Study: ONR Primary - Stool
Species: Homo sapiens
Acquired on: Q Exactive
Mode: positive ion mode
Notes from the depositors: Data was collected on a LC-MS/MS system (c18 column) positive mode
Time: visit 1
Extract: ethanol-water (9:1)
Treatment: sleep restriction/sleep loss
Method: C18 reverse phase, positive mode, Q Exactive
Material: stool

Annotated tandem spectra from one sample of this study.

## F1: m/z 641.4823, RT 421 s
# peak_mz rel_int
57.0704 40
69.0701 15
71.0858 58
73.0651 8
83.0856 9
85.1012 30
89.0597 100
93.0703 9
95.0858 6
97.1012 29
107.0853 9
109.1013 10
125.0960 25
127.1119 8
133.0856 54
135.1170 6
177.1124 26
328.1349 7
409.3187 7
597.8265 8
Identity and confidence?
C33H69O11+; most likely C33H68O11 as [M+H]+. No structure assigned. (p = 0.95).
Candidates for C33H68O11 [M+H]+, with the chance of each: C13-Alcohol-10-ethoxylate, CCCCCCCCCCCCCOCCOCCOCCOCCOCCOCCOCCOCCOCCOCCO: 0.30 | CC(C)CCCCCCCCCCOCCOCCOCCOCCOCCOCCOCCOCCOCCOCCO: 0.07 | other: 0.63
Peak formulas, by exact mass: 177.1124 C8H17O4+ | 135.1170 C10H15+ | 133.0856 C6H13O3+ | 127.1119 C8H15O+ | 125.0960 C8H13O+ | 109.1013 C8H13+ | 107.0853 C8H11+ | 97.1012 C7H13+ | 95.0858 C7H11+ | 93.0703 C7H9+ | 89.0597 C4H9O2+ | 85.1012 C6H13+ | 83.0856 C6H11+ | 73.0651 C4H9O+ | 71.0858 C5H11+ | 69.0701 C5H9+ | 57.0704 C4H9+

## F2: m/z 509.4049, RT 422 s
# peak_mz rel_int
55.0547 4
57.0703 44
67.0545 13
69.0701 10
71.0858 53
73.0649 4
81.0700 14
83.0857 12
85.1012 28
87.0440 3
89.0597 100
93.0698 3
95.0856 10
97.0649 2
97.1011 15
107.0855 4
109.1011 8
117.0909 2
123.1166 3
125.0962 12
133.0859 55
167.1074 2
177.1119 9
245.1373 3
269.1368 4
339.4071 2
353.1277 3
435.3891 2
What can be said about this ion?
The ion is C27H57O8+. (p = 1.00).
Peak formulas, by exact mass: 125.0962 C8H13O+ | 109.1011 C8H13+ | 107.0855 C8H11+ | 97.1011 C7H13+ | 95.0856 C7H11+ | 85.1012 C6H13+ | 83.0857 C6H11+ | 81.0700 C6H9+ | 71.0858 C5H11+ | 69.0701 C5H9+ | 67.0545 C5H7+ | 57.0703 C4H9+

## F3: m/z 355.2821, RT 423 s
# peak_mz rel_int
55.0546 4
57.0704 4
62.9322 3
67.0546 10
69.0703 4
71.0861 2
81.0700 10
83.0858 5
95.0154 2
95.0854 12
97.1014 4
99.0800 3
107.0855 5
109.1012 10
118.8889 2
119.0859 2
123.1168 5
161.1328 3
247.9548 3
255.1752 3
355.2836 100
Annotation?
The ion is C21H39O4+. (p = 1.00).
Peak formulas, by exact mass: 355.2836 C21H39O4+ (precursor) | 161.1328 C12H17+ (C9H22O4 lost) | 123.1168 C9H15+ | 119.0859 C9H11+ | 109.1012 C8H13+ | 107.0855 C8H11+ | 99.0800 C6H11O+ | 97.1014 C7H13+ | 95.0854 C7H11+ | 83.0858 C6H11+ | 81.0700 C6H9+ | 71.0861 C5H11+ | 69.0703 C5H9+ | 67.0546 C5H7+ | 57.0704 C4H9+ | 55.0546 C4H7+

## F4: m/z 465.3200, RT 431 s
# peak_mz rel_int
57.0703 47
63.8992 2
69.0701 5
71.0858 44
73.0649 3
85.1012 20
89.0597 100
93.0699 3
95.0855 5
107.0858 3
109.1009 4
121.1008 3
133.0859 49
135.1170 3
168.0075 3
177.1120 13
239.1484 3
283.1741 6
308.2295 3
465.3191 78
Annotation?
Level 4: C27H45O6+.
Peak formulas, by exact mass: 465.3191 C27H45O6+ (precursor) | 109.1009 C8H13+ | 95.0855 C7H11+ | 85.1012 C6H13+ | 71.0858 C5H11+ | 69.0701 C5H9+ | 57.0703 C4H9+

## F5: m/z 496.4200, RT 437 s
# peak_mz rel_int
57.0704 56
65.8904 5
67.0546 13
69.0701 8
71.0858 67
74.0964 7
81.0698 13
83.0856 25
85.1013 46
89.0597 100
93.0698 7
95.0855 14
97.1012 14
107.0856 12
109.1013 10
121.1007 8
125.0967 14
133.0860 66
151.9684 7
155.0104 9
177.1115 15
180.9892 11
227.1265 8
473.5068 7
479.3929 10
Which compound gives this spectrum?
C26H58NO7+; most likely C26H54O7 as [M+NH4]+. No structure assigned. (p = 0.91).
Candidates for C26H54O7 [M+NH4]+, with the chance of each: 3,6,9,12,15,18-Hexaoxadotriacontan-1-ol, CCCCCCCCCCCCCCOCCOCCOCCOCCOCCOCCO: 0.59 | other: 0.41
Peak formulas, by exact mass: 479.3929 C26H55O7+ (NH3 lost) | 125.0967 C8H13O+ | 121.1007 C9H13+ | 109.1013 C8H13+ | 107.0856 C8H11+ | 97.1012 C7H13+ | 95.0855 C7H11+ | 93.0698 C7H9+ | 85.1013 C6H13+ | 83.0856 C6H11+ | 81.0698 C6H9+ | 71.0858 C5H11+ | 69.0701 C5H9+ | 67.0546 C5H7+ | 57.0704 C4H9+

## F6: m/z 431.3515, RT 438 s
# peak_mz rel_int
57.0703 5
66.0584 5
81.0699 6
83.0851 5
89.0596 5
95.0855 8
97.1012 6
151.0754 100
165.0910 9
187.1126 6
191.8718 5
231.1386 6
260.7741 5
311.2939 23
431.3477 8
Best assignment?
The ion is C28H47O3+. (p = 0.92).
Peak formulas, by exact mass: 431.3477 C28H47O3+ (precursor) | 311.2939 C20H39O2+ (C8H8O lost) | 231.1386 C15H19O2+ | 187.1126 C13H15O+ | 165.0910 C10H13O2+ | 151.0754 C9H11O2+ | 97.1012 C7H13+ | 95.0855 C7H11+ | 83.0851 C6H11+ | 81.0699 C6H9+ | 57.0703 C4H9+

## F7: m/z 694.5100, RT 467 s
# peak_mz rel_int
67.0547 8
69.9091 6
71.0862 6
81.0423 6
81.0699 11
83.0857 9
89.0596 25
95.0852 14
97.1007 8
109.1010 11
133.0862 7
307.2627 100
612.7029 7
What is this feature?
C36H72NO11+; most likely C36H68O11 as [M+NH4]+. No structure assigned. Likely class: Fatty Acyls. (p = 0.91).
Candidates for C36H68O11 [M+NH4]+, with the chance of each: CCCCCC=CCC=CCCCCCCCC(=O)OCCOCCOCCOCCOCCOCCOCCOCCOCCO (in silico): 0.22 | other: 0.78
Peak formulas, by exact mass: 307.2627 C20H35O2+ | 133.0862 C6H13O3+ | 109.1010 C8H13+ | 97.1007 C7H13+ | 95.0852 C7H11+ | 89.0596 C4H9O2+ | 83.0857 C6H11+ | 81.0699 C6H9+ | 71.0862 C5H11+ | 67.0547 C5H7+

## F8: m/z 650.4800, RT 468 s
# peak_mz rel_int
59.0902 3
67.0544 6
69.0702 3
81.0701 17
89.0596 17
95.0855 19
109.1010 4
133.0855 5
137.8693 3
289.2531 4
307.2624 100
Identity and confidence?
C34H68NO10+; most likely C34H64O10 as [M+NH4]+. No structure assigned. (p = 0.92).
Candidates for C34H64O10 [M+NH4]+, with the chance of each: CCCCCC=CCC=CCCCCCCCC(=O)OCCOCCOCCOCCOCCOCCOCCOCCO (in silico): 0.19 | other: 0.81
Peak formulas, by exact mass: 307.2624 C20H35O2+ | 95.0855 C7H11+ | 81.0701 C6H9+ | 67.0544 C5H7+
